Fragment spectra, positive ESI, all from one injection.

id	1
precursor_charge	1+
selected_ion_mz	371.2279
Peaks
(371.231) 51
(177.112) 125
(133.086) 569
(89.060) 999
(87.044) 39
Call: The ion is C16H35O9+. Class: Organooxygen compounds. Confidence 0.99. RT 3.6 min.
Peak assignments: 371.231 C16H35O9+ (precursor) | 177.112 C8H17O4+ | 133.086 C6H13O3+ | 89.060 C4H9O2+

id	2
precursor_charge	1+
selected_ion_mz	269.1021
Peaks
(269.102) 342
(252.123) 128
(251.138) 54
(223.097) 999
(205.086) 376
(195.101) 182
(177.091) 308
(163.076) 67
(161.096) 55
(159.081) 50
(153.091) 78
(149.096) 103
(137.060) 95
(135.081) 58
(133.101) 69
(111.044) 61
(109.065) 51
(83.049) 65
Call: C13H17O6+; most likely C13H16O6 as [M+H]+. No structure assigned. Confidence 0.88. RT 3.6 min.
Peak assignments: 269.102 C13H17O6+ (precursor) | 223.097 C12H15O4+ (loss of CH2O2) | 205.086 C12H13O3+ (loss of CH2O2 + H2O) | 195.101 C11H15O3+ (loss of C2H2O3) | 177.091 C11H13O2+ (loss of C2H4O4) | 163.076 C10H11O2+ | 161.096 C11H13O+ | 159.081 C11H11O+ | 153.091 C9H13O2+ | 149.096 C10H13O+ | 137.060 C8H9O2+ | 135.081 C9H11O+ | 133.101 C10H13+ | 111.044 C6H7O2+ | 109.065 C7H9O+ | 83.049 C5H7O+

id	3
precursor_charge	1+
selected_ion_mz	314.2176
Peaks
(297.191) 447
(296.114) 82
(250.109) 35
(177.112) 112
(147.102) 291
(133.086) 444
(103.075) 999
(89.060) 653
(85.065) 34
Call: C13H32NO7+; most likely C13H28O7 as [M+NH4]+. No structure assigned. Confidence 0.99. RT 3.6 min.
Peak assignments: 297.191 C13H29O7+ (loss of NH3) | 147.102 C7H15O3+ | 133.086 C6H13O3+ | 103.075 C5H11O2+ | 89.060 C4H9O2+
Chance of each structure for C13H28O7 [M+NH4]+: 46% hexaethylene glycol monomethyl ether, COCCOCCOCCOCCOCCOCCO | 54% none of these

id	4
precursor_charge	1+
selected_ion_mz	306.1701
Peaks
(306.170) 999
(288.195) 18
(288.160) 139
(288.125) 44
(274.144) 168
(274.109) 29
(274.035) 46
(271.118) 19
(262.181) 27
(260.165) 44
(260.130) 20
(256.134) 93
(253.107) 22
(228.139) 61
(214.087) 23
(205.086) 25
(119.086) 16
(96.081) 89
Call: C17H24NO4+; most likely C17H23NO4 as [M+H]+. No structure assigned. Confidence 0.88. RT 3.7 min.
Peak assignments: 306.170 C17H24NO4+ (precursor) | 288.160 C17H22NO3+ (loss of H2O) | 274.144 C16H20NO3+ (loss of CH4O) | 262.181 C16H24NO2+ (loss of CO2) | 260.165 C16H22NO2+ (loss of CH2O2) | 256.134 C16H18NO2+ (loss of CH6O2) | 228.139 C15H18NO+ (loss of C2H6O3) | 205.086 C12H13O3+ | 119.086 C9H11+ | 96.081 C6H10N+

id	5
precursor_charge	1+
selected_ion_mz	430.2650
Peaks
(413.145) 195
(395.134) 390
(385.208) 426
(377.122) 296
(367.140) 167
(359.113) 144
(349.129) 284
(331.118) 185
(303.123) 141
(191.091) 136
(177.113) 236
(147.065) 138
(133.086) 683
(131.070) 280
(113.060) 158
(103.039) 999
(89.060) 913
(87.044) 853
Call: C18H40NO10+; most likely C18H36O10 as [M+NH4]+. No structure assigned. Confidence 0.96. RT 3.7 min.
Peak assignments: 385.208 C16H33O10+ (loss of C2H7N) | 191.091 C8H15O5+ | 177.113 C8H17O4+ | 147.065 C6H11O4+ | 133.086 C6H13O3+ | 131.070 C6H11O3+ | 113.060 C6H9O2+ | 103.039 C4H7O3+ | 89.060 C4H9O2+ | 87.044 C4H7O2+

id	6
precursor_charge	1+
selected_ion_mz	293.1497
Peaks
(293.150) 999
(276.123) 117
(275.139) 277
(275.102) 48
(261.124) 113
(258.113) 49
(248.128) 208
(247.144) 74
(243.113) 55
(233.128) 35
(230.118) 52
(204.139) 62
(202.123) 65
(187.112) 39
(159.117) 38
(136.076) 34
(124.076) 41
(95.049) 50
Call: The ion is C15H21N2O4+. Confidence 0.99. RT 3.7 min.
Peak assignments: 293.150 C15H21N2O4+ (precursor) | 276.123 C15H18NO4+ (loss of NH3) | 275.139 C15H19N2O3+ (loss of H2O) | 261.124 C14H17N2O3+ (loss of CH4O) | 258.113 C15H16NO3+ (loss of H2O + NH3) | 248.128 C14H18NO3+ (loss of CH3NO) | 247.144 C14H19N2O2+ (loss of CH2O2) | 243.113 C14H15N2O2+ (loss of CH6O2) | 233.128 C13H17N2O2+ (loss of C2H4O2) | 230.118 C14H16NO2+ (loss of CH5NO2) | 204.139 C13H18NO+ (loss of C2H3NO3) | 202.123 C13H16NO+ (loss of C2H5NO3) | 187.112 C13H15O+ | 159.117 C12H15+ | 136.076 C8H10NO+ | 124.076 C7H10NO+ | 95.049 C6H7O+

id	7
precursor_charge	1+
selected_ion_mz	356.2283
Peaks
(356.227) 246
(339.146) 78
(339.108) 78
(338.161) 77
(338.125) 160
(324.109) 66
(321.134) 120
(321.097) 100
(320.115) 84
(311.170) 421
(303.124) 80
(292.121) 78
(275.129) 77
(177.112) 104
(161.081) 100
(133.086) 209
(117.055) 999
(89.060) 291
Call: C15H34NO8+; most likely C15H30O8 as [M+NH4]+. No structure assigned. Confidence 0.95. RT 3.7 min.
Peak assignments: 356.227 C15H34NO8+ (precursor) | 311.170 C13H27O8+ (loss of C2H7N) | 177.112 C8H17O4+ | 161.081 C7H13O4+ | 133.086 C6H13O3+ | 117.055 C5H9O3+ | 89.060 C4H9O2+

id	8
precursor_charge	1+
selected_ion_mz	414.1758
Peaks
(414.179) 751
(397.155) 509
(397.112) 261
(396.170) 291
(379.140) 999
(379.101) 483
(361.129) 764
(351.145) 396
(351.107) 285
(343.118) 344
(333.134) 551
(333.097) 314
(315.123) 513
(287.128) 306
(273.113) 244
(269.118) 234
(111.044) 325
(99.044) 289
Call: The ion is C19H28NO9+. Confidence 1.00. RT 3.8 min.
Peak assignments: 414.179 C19H28NO9+ (precursor) | 379.140 C19H23O8+ (loss of H2O + NH3) | 361.129 C19H21O7+ (loss of 2 H2O + NH3) | 351.145 C18H23O7+ (loss of CH5NO2) | 351.107 C17H19O8+ (loss of C2H9NO) | 343.118 C19H19O6+ (loss of H9NO3) | 333.134 C18H21O6+ (loss of CH7NO3) | 333.097 C17H17O7+ (loss of C2H11NO2) | 315.123 C18H19O5+ (loss of CH9NO4) | 287.128 C17H19O4+ | 273.113 C16H17O4+ | 269.118 C17H17O3+ | 111.044 C6H7O2+ | 99.044 C5H7O2+

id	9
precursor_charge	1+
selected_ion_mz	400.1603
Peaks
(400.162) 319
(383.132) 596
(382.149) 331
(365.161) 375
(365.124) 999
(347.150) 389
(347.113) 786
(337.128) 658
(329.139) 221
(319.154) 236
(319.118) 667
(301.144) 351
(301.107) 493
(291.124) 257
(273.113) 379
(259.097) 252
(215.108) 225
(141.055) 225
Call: C18H26NO9+; most likely C18H22O9 as [M+NH4]+. No structure assigned. Confidence 0.97. RT 3.8 min.
Peak assignments: 400.162 C18H26NO9+ (precursor) | 365.124 C18H21O8+ (loss of H2O + NH3) | 347.113 C18H19O7+ (loss of 2 H2O + NH3) | 337.128 C17H21O7+ (loss of CH5NO2) | 319.118 C17H19O6+ (loss of CH7NO3) | 301.107 C17H17O5+ (loss of CH9NO4) | 291.124 C16H19O5+ | 273.113 C16H17O4+ | 259.097 C15H15O4+ | 215.108 C14H15O2+ | 141.055 C7H9O3+

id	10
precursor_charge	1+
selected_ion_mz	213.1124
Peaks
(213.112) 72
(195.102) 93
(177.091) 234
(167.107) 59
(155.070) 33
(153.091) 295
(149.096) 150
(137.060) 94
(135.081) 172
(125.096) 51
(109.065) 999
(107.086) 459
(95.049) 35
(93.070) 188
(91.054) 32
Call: The ion is C11H17O4+. Confidence 1.00. RT 3.9 min.
Peak assignments: 213.112 C11H17O4+ (precursor) | 195.102 C11H15O3+ (loss of H2O) | 177.091 C11H13O2+ (loss of 2 H2O) | 167.107 C10H15O2+ (loss of CH2O2) | 153.091 C9H13O2+ (loss of C2H4O2) | 149.096 C10H13O+ (loss of CH2O2 + H2O) | 137.060 C8H9O2+ (loss of C3H8O2) | 135.081 C9H11O+ (loss of C2H6O3) | 125.096 C8H13O+ (loss of C3H4O3) | 109.065 C7H9O+ | 107.086 C8H11+ | 93.070 C7H9+

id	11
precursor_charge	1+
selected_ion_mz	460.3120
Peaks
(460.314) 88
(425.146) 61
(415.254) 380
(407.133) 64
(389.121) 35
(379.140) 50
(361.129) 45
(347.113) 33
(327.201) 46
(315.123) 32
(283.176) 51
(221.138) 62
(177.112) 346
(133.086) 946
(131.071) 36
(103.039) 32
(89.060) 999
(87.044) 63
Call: C20H46NO10+; most likely C20H42O10 as [M+NH4]+. No structure assigned. Class: Organooxygen compounds. Confidence 0.95. RT 3.9 min.
Peak assignments: 460.314 C20H46NO10+ (precursor) | 415.254 C18H39O10+ (loss of C2H7N) | 327.201 C14H31O8+ | 283.176 C12H27O7+ | 221.138 C10H21O5+ | 177.112 C8H17O4+ | 133.086 C6H13O3+ | 89.060 C4H9O2+ | 87.044 C4H7O2+

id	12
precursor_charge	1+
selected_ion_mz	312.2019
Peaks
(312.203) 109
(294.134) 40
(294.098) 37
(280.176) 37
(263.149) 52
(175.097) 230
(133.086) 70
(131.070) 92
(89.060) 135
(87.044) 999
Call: C13H30NO7+; most likely C13H26O7 as [M+NH4]+. No structure assigned. Class: Organooxygen compounds. Confidence 0.97. RT 3.9 min.
Peak assignments: 312.203 C13H30NO7+ (precursor) | 263.149 C12H23O6+ (loss of CH7NO) | 133.086 C6H13O3+ | 131.070 C6H11O3+ | 89.060 C4H9O2+ | 87.044 C4H7O2+
Chance of each structure for C13H26O7 [M+NH4]+: 18% COCCOCCOCCOCCOCCOC(C)=O | 7% 2-methoxy-1,4,7,10,13,16-hexaoxacyclooctadecane, COC1COCCOCCOCCOCCOCCO1 | 3% COCCOCCOCCOCCOCCOCC=O | 72% none of these

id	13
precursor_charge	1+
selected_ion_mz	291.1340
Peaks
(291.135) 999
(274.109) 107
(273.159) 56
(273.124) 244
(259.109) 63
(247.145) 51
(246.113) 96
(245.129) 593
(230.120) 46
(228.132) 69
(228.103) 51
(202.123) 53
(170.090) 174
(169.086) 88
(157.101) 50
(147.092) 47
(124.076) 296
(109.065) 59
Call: The ion is C15H19N2O4+. Confidence 1.00. RT 3.9 min.
Peak assignments: 291.135 C15H19N2O4+ (precursor) | 274.109 C15H16NO4+ (loss of NH3) | 273.124 C15H17N2O3+ (loss of H2O) | 247.145 C14H19N2O2+ (loss of CO2) | 246.113 C14H16NO3+ (loss of CH3NO) | 245.129 C14H17N2O2+ (loss of CH2O2) | 228.103 C14H14NO2+ (loss of CH5NO2) | 202.123 C13H16NO+ (loss of C2H3NO3) | 169.086 C9H13O3+ | 157.101 C12H13+ | 147.092 C9H11N2+ | 124.076 C7H10NO+ | 109.065 C7H9O+

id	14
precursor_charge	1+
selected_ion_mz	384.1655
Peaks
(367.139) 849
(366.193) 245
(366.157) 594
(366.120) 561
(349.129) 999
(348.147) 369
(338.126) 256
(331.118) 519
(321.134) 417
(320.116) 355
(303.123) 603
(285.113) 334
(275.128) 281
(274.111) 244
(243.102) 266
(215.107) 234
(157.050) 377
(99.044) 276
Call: Unassigned. RT 3.9 min.

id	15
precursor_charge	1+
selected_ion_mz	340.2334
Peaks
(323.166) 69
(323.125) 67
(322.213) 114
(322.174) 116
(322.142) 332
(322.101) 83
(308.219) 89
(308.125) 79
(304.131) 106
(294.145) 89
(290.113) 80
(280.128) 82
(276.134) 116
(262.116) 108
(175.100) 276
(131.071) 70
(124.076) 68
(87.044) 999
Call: The ion is C15H34NO7+. This ion alone may not settle the call. Confidence 0.96. RT 4.0 min.
Peak assignments: 175.100 C11H13NO+• | 131.071 C6H11O3+ | 124.076 C7H10NO+ | 87.044 C4H7O2+

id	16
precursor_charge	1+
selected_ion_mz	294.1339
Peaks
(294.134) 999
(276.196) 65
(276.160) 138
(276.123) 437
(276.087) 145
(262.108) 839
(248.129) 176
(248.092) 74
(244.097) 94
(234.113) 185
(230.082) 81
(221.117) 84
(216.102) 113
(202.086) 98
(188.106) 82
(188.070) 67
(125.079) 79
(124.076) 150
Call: The ion is C15H20NO5+. Confidence 1.00. RT 4.0 min.
Peak assignments: 294.134 C15H20NO5+ (precursor) | 276.123 C15H18NO4+ (loss of H2O) | 262.108 C14H16NO4+ (loss of CH4O) | 248.129 C14H18NO3+ (loss of CH2O2) | 248.092 C13H14NO4+ (loss of C2H6O) | 244.097 C14H14NO3+ (loss of CH6O2) | 234.113 C13H16NO3+ (loss of C2H4O2) | 230.082 C13H12NO3+ (loss of C2H8O2) | 221.117 C13H17O3+ (loss of C2H3NO2) | 216.102 C13H14NO2+ (loss of C2H6O3) | 202.086 C12H12NO2+ (loss of C3H8O3) | 188.070 C11H10NO2+ | 124.076 C7H10NO+

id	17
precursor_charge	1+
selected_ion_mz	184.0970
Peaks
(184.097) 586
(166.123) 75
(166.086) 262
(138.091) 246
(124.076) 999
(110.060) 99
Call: The ion is C9H14NO3+. Confidence 1.00. RT 4.0 min.
Peak assignments: 184.097 C9H14NO3+ (precursor) | 166.086 C9H12NO2+ (loss of H2O) | 138.091 C8H12NO+ (loss of CH2O2) | 124.076 C7H10NO+ (loss of C2H4O2) | 110.060 C6H8NO+ (loss of C3H6O2)

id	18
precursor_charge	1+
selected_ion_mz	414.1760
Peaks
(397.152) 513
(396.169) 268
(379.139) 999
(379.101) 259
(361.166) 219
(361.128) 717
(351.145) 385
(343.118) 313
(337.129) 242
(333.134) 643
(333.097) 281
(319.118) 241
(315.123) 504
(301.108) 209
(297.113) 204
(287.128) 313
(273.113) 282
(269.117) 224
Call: Not annotated. RT 4.1 min.

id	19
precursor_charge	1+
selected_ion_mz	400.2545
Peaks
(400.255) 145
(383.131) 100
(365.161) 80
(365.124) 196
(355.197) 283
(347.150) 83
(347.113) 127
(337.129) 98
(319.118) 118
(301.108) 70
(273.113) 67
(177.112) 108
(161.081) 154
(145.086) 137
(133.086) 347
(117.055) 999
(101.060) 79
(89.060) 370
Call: C17H38NO9+; most likely C17H34O9 as [M+NH4]+. No structure assigned. Class: Carboxylic acids and derivatives. Confidence 0.99. RT 4.1 min.
Peak assignments: 400.255 C17H38NO9+ (precursor) | 355.197 C15H31O9+ (loss of C2H7N) | 177.112 C8H17O4+ | 161.081 C7H13O4+ | 145.086 C7H13O3+ | 133.086 C6H13O3+ | 117.055 C5H9O3+ | 101.060 C5H9O2+ | 89.060 C4H9O2+
Chance of each structure for C17H34O9 [M+NH4]+: 44% CCOC(=O)CCOCCOCCOCCOCCOCCOCCO | 3% CCOCCOCCOCCOCCOCCOCCOCC(=O)OC | 53% none of these

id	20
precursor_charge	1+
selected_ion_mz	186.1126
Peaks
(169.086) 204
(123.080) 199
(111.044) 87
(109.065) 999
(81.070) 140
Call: C9H16NO3+; most likely C9H12O3 as [M+NH4]+. No structure assigned. Confidence 0.96. RT 4.1 min.
Peak assignments: 169.086 C9H13O3+ (loss of NH3) | 123.080 C8H11O+ (loss of CH5NO2) | 111.044 C6H7O2+ (loss of C3H9NO) | 109.065 C7H9O+ (loss of C2H7NO2) | 81.070 C6H9+
Chance of each structure for C9H12O3 [M+NH4]+: 8% 3-methyl-2-(3-oxobutyl)-2H-furan-5-one, CC(=O)CCC1OC(=O)C=C1C | 3% 3,5-dimethyl-5-(2-oxopropyl)furan-2-one, CC(=O)CC1(C)C=C(C)C(=O)O1 | 89% none of these

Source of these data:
Source given for the study: environmental samples
Acquired on: Q Exactive
Material: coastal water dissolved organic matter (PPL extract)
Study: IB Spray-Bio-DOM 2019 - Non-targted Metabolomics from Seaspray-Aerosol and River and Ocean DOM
